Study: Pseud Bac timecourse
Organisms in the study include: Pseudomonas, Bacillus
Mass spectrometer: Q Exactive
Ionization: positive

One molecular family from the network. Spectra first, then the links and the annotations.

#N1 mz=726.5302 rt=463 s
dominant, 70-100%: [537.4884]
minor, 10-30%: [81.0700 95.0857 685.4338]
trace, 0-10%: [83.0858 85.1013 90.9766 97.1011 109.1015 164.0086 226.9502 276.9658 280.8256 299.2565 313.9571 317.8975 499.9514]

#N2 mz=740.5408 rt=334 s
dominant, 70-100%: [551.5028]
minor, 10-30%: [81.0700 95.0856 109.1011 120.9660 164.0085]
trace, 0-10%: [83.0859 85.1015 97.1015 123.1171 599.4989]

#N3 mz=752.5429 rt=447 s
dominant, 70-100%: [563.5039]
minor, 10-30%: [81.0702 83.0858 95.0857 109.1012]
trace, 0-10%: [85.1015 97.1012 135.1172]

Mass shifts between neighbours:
N3 vs N2: delta m/z 12.0021, +C
N3 vs N1: delta m/z 26.0128, +C2H2

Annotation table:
N2: phosphatidylglycerol (or its isomer BMP); PG 32:0; C38H75O10P; [M+NH4]+. Sum composition; the individual chains are not resolved.
N3: phosphatidylglycerol (or its isomer BMP); PG 33:1; C39H75O10P; [M+NH4]+.
N1: [M+NH4]+ of PG 31:0, C37H73O10P (rule-based lipid annotation).
